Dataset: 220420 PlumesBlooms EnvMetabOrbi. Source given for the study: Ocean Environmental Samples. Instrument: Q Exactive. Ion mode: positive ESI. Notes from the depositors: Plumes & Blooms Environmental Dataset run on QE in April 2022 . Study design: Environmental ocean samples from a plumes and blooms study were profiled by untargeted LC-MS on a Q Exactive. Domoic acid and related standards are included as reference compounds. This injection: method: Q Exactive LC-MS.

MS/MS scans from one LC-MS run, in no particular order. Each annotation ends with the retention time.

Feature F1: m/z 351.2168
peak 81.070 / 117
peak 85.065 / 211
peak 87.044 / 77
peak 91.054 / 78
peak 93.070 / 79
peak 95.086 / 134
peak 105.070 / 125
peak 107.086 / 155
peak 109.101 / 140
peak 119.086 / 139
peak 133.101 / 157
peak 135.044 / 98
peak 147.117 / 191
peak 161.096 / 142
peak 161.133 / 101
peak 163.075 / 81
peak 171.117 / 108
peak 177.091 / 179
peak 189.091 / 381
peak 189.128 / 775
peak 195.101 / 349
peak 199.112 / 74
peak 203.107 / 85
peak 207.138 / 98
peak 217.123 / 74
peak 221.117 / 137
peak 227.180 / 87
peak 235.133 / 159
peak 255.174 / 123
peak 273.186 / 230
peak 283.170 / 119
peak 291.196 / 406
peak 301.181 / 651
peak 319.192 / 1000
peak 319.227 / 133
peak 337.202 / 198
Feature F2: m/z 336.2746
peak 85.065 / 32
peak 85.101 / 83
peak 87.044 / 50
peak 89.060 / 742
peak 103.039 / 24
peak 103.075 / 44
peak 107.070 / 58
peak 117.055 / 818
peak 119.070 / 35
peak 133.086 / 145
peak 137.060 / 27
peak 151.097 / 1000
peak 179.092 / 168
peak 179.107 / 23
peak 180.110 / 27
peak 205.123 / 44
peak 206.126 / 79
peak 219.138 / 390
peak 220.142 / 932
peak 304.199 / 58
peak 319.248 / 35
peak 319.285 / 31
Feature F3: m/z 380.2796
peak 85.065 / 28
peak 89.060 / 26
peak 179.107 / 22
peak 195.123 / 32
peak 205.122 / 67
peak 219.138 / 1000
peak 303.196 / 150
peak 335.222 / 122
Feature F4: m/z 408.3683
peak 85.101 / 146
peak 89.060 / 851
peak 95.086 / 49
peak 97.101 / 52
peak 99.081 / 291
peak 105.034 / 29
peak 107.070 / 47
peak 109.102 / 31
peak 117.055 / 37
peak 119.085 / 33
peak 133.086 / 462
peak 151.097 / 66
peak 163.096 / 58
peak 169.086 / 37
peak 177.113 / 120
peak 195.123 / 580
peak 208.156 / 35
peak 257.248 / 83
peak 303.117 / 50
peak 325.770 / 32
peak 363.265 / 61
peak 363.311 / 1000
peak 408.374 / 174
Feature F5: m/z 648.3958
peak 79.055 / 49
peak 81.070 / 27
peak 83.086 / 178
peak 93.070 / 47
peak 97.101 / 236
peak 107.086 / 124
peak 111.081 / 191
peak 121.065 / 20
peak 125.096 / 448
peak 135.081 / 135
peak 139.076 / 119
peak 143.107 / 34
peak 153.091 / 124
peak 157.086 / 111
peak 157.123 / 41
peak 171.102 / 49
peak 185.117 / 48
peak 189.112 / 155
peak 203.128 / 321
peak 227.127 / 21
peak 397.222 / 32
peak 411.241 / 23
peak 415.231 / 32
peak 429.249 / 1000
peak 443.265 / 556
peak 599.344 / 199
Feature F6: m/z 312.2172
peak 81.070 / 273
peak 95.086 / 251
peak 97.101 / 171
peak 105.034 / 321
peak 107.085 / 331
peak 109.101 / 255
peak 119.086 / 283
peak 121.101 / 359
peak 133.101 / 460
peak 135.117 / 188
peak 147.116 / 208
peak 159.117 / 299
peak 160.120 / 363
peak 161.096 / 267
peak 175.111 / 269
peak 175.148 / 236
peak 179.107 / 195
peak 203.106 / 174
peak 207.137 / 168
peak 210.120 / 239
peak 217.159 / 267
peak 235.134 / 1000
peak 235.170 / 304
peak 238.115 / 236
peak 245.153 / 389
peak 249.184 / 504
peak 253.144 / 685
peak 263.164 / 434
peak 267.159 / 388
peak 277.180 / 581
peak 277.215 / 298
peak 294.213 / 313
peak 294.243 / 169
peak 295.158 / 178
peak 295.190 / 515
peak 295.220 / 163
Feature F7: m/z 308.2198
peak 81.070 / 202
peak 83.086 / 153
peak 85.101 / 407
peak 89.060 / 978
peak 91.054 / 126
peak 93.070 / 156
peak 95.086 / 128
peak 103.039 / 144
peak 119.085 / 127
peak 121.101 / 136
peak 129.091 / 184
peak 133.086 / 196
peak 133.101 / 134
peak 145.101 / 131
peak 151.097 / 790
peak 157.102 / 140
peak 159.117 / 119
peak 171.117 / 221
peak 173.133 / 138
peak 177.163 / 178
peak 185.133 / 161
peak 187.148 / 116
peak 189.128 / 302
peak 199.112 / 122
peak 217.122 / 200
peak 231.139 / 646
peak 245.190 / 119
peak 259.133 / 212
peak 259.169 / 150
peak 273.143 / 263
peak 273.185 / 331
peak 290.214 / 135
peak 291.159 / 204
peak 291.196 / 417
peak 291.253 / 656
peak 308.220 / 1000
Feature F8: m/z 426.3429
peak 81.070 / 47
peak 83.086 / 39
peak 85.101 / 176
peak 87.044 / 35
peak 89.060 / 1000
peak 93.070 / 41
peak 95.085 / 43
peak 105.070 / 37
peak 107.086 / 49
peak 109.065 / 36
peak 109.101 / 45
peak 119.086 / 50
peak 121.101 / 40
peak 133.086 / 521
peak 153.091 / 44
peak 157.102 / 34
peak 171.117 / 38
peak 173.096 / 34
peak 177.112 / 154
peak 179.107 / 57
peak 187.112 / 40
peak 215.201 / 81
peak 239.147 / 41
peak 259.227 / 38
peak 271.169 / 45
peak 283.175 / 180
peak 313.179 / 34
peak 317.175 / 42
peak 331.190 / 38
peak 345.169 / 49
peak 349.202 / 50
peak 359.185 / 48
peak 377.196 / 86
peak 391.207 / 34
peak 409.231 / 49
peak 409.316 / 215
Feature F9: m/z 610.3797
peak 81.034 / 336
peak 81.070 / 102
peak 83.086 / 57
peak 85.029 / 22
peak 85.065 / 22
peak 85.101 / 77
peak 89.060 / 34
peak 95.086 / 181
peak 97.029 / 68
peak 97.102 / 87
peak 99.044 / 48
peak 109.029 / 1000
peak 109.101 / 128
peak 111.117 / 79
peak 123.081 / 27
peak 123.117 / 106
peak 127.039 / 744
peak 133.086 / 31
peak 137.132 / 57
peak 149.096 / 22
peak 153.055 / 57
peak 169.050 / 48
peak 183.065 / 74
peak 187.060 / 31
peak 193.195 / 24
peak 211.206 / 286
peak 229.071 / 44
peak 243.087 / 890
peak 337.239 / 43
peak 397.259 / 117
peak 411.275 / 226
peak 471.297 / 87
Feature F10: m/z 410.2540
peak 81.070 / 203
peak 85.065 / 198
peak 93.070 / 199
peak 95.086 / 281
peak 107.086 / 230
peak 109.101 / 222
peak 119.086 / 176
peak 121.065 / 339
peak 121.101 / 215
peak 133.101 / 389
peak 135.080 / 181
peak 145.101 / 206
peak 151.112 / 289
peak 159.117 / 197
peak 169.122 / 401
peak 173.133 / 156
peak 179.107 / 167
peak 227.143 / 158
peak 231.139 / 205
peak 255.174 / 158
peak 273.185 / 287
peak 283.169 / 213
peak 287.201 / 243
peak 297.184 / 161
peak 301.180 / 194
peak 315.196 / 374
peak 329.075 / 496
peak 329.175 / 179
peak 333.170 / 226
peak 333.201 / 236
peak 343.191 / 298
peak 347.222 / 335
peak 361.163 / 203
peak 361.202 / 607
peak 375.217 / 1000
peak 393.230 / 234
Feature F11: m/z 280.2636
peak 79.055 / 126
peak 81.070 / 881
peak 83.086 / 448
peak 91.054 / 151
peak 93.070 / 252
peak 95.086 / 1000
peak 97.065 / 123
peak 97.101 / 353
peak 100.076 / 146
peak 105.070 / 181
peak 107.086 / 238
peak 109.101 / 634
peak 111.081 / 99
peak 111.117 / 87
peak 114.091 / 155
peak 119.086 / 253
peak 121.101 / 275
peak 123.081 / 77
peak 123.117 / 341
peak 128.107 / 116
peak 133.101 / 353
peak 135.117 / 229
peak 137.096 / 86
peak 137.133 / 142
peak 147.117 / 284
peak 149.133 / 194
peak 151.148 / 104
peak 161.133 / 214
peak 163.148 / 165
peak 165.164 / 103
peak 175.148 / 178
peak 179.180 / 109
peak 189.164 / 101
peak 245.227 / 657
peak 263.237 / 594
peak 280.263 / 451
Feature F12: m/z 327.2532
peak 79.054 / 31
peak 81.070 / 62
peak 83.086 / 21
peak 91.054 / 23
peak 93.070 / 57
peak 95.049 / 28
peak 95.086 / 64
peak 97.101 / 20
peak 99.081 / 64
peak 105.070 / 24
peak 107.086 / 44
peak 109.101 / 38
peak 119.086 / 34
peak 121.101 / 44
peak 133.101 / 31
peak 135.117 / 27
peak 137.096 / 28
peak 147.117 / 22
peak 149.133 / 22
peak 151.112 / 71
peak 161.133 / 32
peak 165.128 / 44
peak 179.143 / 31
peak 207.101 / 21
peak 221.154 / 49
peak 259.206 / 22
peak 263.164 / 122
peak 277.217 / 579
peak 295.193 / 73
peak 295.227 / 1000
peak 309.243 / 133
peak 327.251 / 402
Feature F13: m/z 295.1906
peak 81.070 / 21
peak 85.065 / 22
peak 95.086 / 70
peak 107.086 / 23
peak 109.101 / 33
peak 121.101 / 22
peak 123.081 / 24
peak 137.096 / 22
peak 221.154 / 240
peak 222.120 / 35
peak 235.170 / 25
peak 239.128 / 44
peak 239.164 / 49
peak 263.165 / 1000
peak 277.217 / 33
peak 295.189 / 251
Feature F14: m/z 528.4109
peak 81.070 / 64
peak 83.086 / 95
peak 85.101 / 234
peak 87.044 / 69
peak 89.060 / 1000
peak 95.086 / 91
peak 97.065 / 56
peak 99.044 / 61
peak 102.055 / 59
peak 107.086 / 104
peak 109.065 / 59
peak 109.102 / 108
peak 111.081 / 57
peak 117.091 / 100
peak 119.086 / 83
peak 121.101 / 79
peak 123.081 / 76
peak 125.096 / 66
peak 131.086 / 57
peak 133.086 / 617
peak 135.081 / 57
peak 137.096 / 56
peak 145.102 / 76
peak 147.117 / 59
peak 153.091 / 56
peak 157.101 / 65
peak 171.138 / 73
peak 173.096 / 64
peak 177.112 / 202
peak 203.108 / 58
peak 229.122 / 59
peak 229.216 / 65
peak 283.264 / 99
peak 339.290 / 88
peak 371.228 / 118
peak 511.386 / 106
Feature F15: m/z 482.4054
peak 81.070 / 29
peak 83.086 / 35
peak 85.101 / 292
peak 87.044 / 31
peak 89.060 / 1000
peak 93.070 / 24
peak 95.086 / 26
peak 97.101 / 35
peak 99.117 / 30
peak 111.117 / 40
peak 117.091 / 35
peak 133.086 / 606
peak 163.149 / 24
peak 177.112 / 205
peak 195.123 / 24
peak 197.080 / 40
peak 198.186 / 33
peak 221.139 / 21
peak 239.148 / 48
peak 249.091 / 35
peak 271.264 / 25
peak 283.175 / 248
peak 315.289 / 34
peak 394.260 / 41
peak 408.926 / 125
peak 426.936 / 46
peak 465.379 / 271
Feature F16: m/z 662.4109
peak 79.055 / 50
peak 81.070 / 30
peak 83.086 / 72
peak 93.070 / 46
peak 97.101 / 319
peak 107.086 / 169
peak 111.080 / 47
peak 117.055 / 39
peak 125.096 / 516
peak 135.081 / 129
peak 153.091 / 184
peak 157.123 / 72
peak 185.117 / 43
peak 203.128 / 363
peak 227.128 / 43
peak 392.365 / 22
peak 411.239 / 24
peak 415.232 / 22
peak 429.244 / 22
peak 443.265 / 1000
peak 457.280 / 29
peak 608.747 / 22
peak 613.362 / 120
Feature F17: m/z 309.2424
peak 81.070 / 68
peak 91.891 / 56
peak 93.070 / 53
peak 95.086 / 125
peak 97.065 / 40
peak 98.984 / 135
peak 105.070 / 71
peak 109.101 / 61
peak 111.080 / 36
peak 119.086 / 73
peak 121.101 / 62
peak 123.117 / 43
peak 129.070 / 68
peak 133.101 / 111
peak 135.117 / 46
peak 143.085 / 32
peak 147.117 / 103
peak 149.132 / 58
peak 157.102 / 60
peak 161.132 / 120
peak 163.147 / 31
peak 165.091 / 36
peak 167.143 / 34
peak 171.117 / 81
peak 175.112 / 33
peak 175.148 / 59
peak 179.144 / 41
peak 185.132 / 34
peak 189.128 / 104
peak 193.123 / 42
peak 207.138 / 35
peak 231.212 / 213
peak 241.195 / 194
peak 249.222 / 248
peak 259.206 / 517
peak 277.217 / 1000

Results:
F1 (351.2168): C20H31O5+; most likely C20H30O5 as [M+H]+. No structure assigned. Confidence 0.83. Retention time: 10.6 min.
Possible structures for C20H30O5 [M+H]+ (probability): 20% CCC=CCC1=C(CCCCC(CCC(=O)O)OC(C)=O)CCC1=O; 80% other
Peak assignments: 81.070 C6H9+; 85.065 C5H9O+; 87.044 C4H7O2+; 91.054 C7H7+; 93.070 C7H9+; 95.086 C7H11+; 105.070 C8H9+; 107.086 C8H11+; 109.101 C8H13+; 119.086 C9H11+; 133.101 C10H13+; 135.044 C8H7O2+; 147.117 C11H15+; 161.096 C11H13O+; 161.133 C12H17+; 163.075 C10H11O2+; 171.117 C13H15+; 177.091 C11H13O2+; 189.091 C12H13O2+; 189.128 C13H17O+; 195.101 C11H15O3+; 203.107 C13H15O2+; 207.138 C13H19O2+; 217.123 C14H17O2+; 221.117 C13H17O3+; 227.180 C17H23+; 235.133 C14H19O3+; 255.174 C18H23O+ (C2H8O4 lost); 273.186 C18H25O2+ (C2H6O3 lost); 283.170 C19H23O2+ (CH8O3 lost); 291.196 C18H27O3+ (C2H4O2 lost); 301.181 C19H25O3+ (CH6O2 lost); 319.192 C19H27O4+ (CH4O lost); 337.202 C19H29O5+ (CH2 lost)
F2 (336.2746): C17H38NO5+; most likely C17H34O5 as [M+NH4]+. No structure assigned. Confidence 0.97. Retention time: 10.7 min.
Peak assignments: 85.101 C6H13+; 87.044 C4H7O2+; 103.075 C5H11O2+; 107.070 C4H11O3+; 117.055 C5H9O3+; 151.097 C6H15O4+; 179.092 C7H15O5+
F3 (380.2796): The ion is C22H38NO4+. Confidence 0.98. Retention time: 10.7 min.
Peak assignments: 205.122 C13H17O2+; 219.138 C14H19O2+; 303.196 C19H27O3+ (C3H11NO lost); 335.222 C20H31O4+ (C2H7N lost)
F4 (408.3683): C22H50NO5+; most likely C22H46O5 as [M+NH4]+. No structure assigned. Confidence 0.92. Retention time: 10.8 min.
Possible structures for C22H46O5 [M+NH4]+ (probability): 23% 2-[2-[2-(2-tetradecoxyethoxy)ethoxy]ethoxy]ethanol, CCCCCCCCCCCCCCOCCOCCOCCOCCO; 77% other
Peak assignments: 85.101 C6H13+; 95.086 C7H11+; 97.101 C7H13+; 99.081 C6H11O+; 107.070 C4H11O3+; 151.097 C6H15O4+; 163.096 C7H15O4+; 195.123 C8H19O5+; 363.311 C20H43O5+ (C2H7N lost); 408.374 precursor
F5 (648.3958): C32H58NO12+; most likely C32H54O12 as [M+NH4]+. No structure assigned. Confidence 1.00. Retention time: 10.7 min.
Peak assignments: 79.055 C6H7+; 83.086 C6H11+; 93.070 C7H9+; 97.101 C7H13+; 107.086 C8H11+; 111.081 C7H11O+; 125.096 C8H13O+; 135.081 C9H11O+; 139.076 C8H11O2+; 153.091 C9H13O2+; 157.086 C8H13O3+; 157.123 C9H17O2+; 171.102 C9H15O3+; 185.117 C10H17O3+; 189.112 C9H17O4+; 203.128 C10H19O4+; 429.249 C22H37O8+; 443.265 C23H39O8+; 599.344 C31H51O11+ (CH7NO lost)
F6 (312.2172): C17H30NO4+; most likely C17H26O4 as [M+NH4]+. No structure assigned. Confidence 0.92. Retention time: 9.8 min.
Possible structures for C17H26O4 [M+NH4]+ (probability): 19% C=C1CCC2C(C)(C(=O)OC)CCCC2(C)C1CC(=O)O; 4% COC(=O)C1(C)CCCC2(C)C3CC(=O)OCC3CCC12; 77% other
Peak assignments: 81.070 C6H9+; 95.086 C7H11+; 97.101 C7H13+; 105.034 C7H5O+; 107.085 C8H11+; 109.101 C8H13+; 119.086 C9H11+; 121.101 C9H13+; 133.101 C10H13+; 135.117 C10H15+; 147.116 C11H15+; 159.117 C12H15+; 161.096 C11H13O+; 175.148 C13H19+; 179.107 C11H15O2+; 217.159 C15H21O+ (C2H9NO3 lost); 235.134 C14H19O3+ (C3H11NO lost); 235.170 C15H23O2+ (C2H7NO2 lost); 245.153 C16H21O2+ (CH9NO2 lost); 253.144 C14H21O4+ (C3H9N lost); 263.164 C16H23O3+ (CH7NO lost); 267.159 C15H23O4+ (C2H7N lost); 277.180 C17H25O3+ (H2O + NH3 lost); 295.190 C17H27O4+ (NH3 lost)
F7 (308.2198): The ion is C16H31NNaO3+. This ion alone may not settle the call. Retention time: 9.9 min.
Peak assignments: 81.070 C6H9+; 83.086 C6H11+; 85.101 C6H13+; 91.054 C7H7+; 93.070 C7H9+; 95.086 C7H11+; 103.039 C4H7O3+; 119.085 C9H11+; 121.101 C9H13+; 129.091 C7H13O2+; 133.101 C10H13+; 145.101 C11H13+; 157.102 C12H13+; 159.117 C12H15+; 171.117 C13H15+; 173.133 C13H17+; 177.163 C13H21+; 185.133 C14H17+; 187.148 C14H19+; 189.128 C13H17O+; 308.220 precursor
F8 (426.3429): C21H48NO7+; most likely C21H44O7 as [M+NH4]+. No structure assigned. Class: Organooxygen compounds. Confidence 0.98. Retention time: 9.9 min.
Possible structures for C21H44O7 [M+NH4]+ (probability): 27% CCCCCCCCCOCCOCCOCCOCCOCCOCCO; 73% other
Peak assignments: 81.070 C6H9+; 85.101 C6H13+; 89.060 C4H9O2+; 93.070 C7H9+; 95.085 C7H11+; 107.086 C8H11+; 109.101 C8H13+; 119.086 C9H11+; 133.086 C6H13O3+; 153.091 C9H13O2+; 177.112 C8H17O4+; 179.107 C11H15O2+; 187.112 C13H15O+; 215.201 C13H27O2+; 283.175 C12H27O7+; 409.316 C21H45O7+ (NH3 lost)
F9 (610.3797): C29H56NO12+; most likely C29H52O12 as [M+NH4]+. No structure assigned. Class: Saccharolipids. Confidence 0.95. Retention time: 10.6 min.
Peak assignments: 81.034 C5H5O+; 81.070 C6H9+; 83.086 C6H11+; 85.101 C6H13+; 95.086 C7H11+; 97.029 C5H5O2+; 97.102 C7H13+; 99.044 C5H7O2+; 109.029 C6H5O2+; 109.101 C8H13+; 111.117 C8H15+; 123.117 C9H15+; 127.039 C6H7O3+; 137.132 C10H17+; 153.055 C8H9O3+; 169.050 C8H9O4+; 183.065 C9H11O4+; 211.206 C14H27O+; 229.071 C10H13O6+; 243.087 C11H15O6+
F10 (410.2540): C22H36NO6+; most likely C22H32O6 as [M+NH4]+. No structure assigned. Retention time: 9.9 min.
Peak assignments: 81.070 C6H9+; 85.065 C5H9O+; 93.070 C7H9+; 95.086 C7H11+; 107.086 C8H11+; 109.101 C8H13+; 119.086 C9H11+; 121.065 C8H9O+; 121.101 C9H13+; 133.101 C10H13+; 135.080 C9H11O+; 145.101 C11H13+; 151.112 C10H15O+; 159.117 C12H15+; 169.122 C10H17O2+; 173.133 C13H17+; 179.107 C11H15O2+; 231.139 C15H19O2+; 273.185 C18H25O2+; 283.169 C19H23O2+; 287.201 C19H27O2+; 301.180 C19H25O3+; 315.196 C20H27O3+ (C2H9NO3 lost); 329.175 C20H25O4+ (C2H11NO2 lost); 333.170 C19H25O5+ (C3H11NO lost); 343.191 C21H27O4+ (CH9NO2 lost); 347.222 C21H31O4+ (CH5NO2 lost); 361.202 C21H29O5+ (CH7NO lost); 375.217 C22H31O5+ (H2O + NH3 lost)
F11 (280.2636): The ion is C18H34NO+. Class: Fatty Acyls. Confidence 0.99. Retention time: 10.4 min.
Peak assignments: 79.055 C6H7+; 81.070 C6H9+; 83.086 C6H11+; 91.054 C7H7+; 93.070 C7H9+; 95.086 C7H11+; 97.065 C6H9O+; 97.101 C7H13+; 100.076 C5H10NO+; 105.070 C8H9+; 107.086 C8H11+; 109.101 C8H13+; 111.081 C7H11O+; 111.117 C8H15+; 114.091 C6H12NO+; 119.086 C9H11+; 121.101 C9H13+; 123.081 C8H11O+; 123.117 C9H15+; 128.107 C7H14NO+; 133.101 C10H13+; 135.117 C10H15+; 137.096 C9H13O+; 137.133 C10H17+; 147.117 C11H15+; 149.133 C11H17+; 151.148 C11H19+; 163.148 C12H19+; 165.164 C12H21+; 179.180 C13H23+; 245.227 C18H29+ (H2O + NH3 lost); 263.237 C18H31O+ (NH3 lost); 280.263 precursor
F12 (327.2532): C19H35O4+; most likely C19H34O4 as [M+H]+. No structure assigned. Class: Fatty Acyls. Confidence 0.97. Retention time: 10.5 min.
Possible structures for C19H34O4 [M+H]+ (probability): 22% methyl 9,12-dioxooctadecanoate, CCCCCCC(=O)CCC(=O)CCCCCCCC(=O)OC; 3% methyl 8,11-dioxooctadecanoate, CCCCCCCC(=O)CCC(=O)CCCCCCC(=O)OC; 75% other
Peak assignments: 81.070 C6H9+; 93.070 C7H9+; 95.086 C7H11+; 99.081 C6H11O+; 107.086 C8H11+; 121.101 C9H13+; 151.112 C10H15O+; 165.128 C11H17O+; 277.217 C18H29O2+ (CH6O2 lost); 295.227 C18H31O3+ (CH4O lost); 309.243 C19H33O3+ (H2O lost); 327.251 precursor
F13 (295.1906): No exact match. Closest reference: Methyl jasmonate, CCC=CCC1C(=O)CCC1CC(=O)OC ([M+H]+ 225.1485), shifted by +70.0419 (+C4H6O). So [M+H]+ of C17H26O4. Treat the relationship as a lead only. Retention time: 10.4 min.
Peak assignments: 81.070 C6H9+; 85.065 C5H9O+; 95.086 C7H11+; 107.086 C8H11+; 109.101 C8H13+; 121.101 C9H13+; 123.081 C8H11O+; 137.096 C9H13O+; 221.154 C14H21O2+ (C3H6O2 lost); 235.170 C15H23O2+ (C2H4O2 lost); 239.128 C13H19O4+ (C4H8 lost); 263.165 C16H23O3+ (CH4O lost); 295.189 precursor
F14 (528.4109): C26H58NO9+; most likely C26H54O9 as [M+NH4]+. No structure assigned. Class: Organooxygen compounds. Confidence 0.94. Retention time: 10.2 min.
Possible structures for C26H54O9 [M+NH4]+ (probability): 46% CCCCCCCCCCOCCOCCOCCOCCOCCOCCOCCOCCO; 5% CC(C)CCCCCCCOCCOCCOCCOCCOCCOCCOCCOCCO; 49% other
Peak assignments: 81.070 C6H9+; 83.086 C6H11+; 85.101 C6H13+; 87.044 C4H7O2+; 89.060 C4H9O2+; 95.086 C7H11+; 97.065 C6H9O+; 99.044 C5H7O2+; 107.086 C8H11+; 109.065 C7H9O+; 109.102 C8H13+; 111.081 C7H11O+; 117.091 C6H13O2+; 119.086 C9H11+; 121.101 C9H13+; 123.081 C8H11O+; 125.096 C8H13O+; 131.086 C10H11+; 133.086 C6H13O3+; 135.081 C9H11O+; 137.096 C9H13O+; 145.102 C11H13+; 147.117 C11H15+; 153.091 C9H13O2+; 157.101 C12H13+; 171.138 C10H19O2+; 173.096 C12H13O+; 177.112 C8H17O4+; 203.108 C13H15O2+; 229.216 C14H29O2+; 283.264 C18H35O2+; 371.228 C16H35O9+; 511.386 C26H55O9+ (NH3 lost)
F15 (482.4054): C25H56NO7+; most likely C25H52O7 as [M+NH4]+. No structure assigned. Class: Organooxygen compounds. Retention time: 10.7 min.
Possible structures for C25H52O7 [M+NH4]+ (probability): 30% CCCCCCCCCCCCCOCCOCCOCCOCCOCCOCCO; 9% CC(C)CCCCCCCCCCOCCOCCOCCOCCOCCOCCO; 61% other
Peak assignments: 85.101 C6H13+; 111.117 C8H15+; 239.148 C10H23O6+; 283.175 C12H27O7+; 465.379 C25H53O7+ (NH3 lost)
F16 (662.4109): C33H60NO12+; most likely C33H56O12 as [M+NH4]+. No structure assigned. Confidence 1.00. Retention time: 10.8 min.
Possible structures for C33H56O12 [M+NH4]+ (probability): 17% COC(=O)CCCCCCCC(=O)OCC(COC(=O)CCCCCCCC(=O)OC)OC(=O)CCCCCCCC(=O)OC (in silico); 83% other
Peak assignments: 79.055 C6H7+; 83.086 C6H11+; 93.070 C7H9+; 97.101 C7H13+; 107.086 C8H11+; 111.080 C7H11O+; 125.096 C8H13O+; 135.081 C9H11O+; 153.091 C9H13O2+; 157.123 C9H17O2+; 185.117 C10H17O3+; 203.128 C10H19O4+; 227.128 C12H19O4+; 443.265 C23H39O8+
F17 (309.2424): The ion is C19H33O3+. Retention time: 10.8 min.
Peak assignments: 81.070 C6H9+; 93.070 C7H9+; 95.086 C7H11+; 97.065 C6H9O+; 105.070 C8H9+; 109.101 C8H13+; 119.086 C9H11+; 121.101 C9H13+; 123.117 C9H15+; 129.070 C10H9+; 133.101 C10H13+; 135.117 C10H15+; 147.117 C11H15+; 149.132 C11H17+; 157.102 C12H13+; 161.132 C12H17+; 175.148 C13H19+; 179.144 C12H19O+; 193.123 C12H17O2+; 231.212 C17H27+ (C2H6O3 lost); 241.195 C18H25+ (CH8O3 lost); 249.222 C17H29O+ (C2H4O2 lost); 259.206 C18H27O+ (CH6O2 lost); 277.217 C18H29O2+ (CH4O lost)
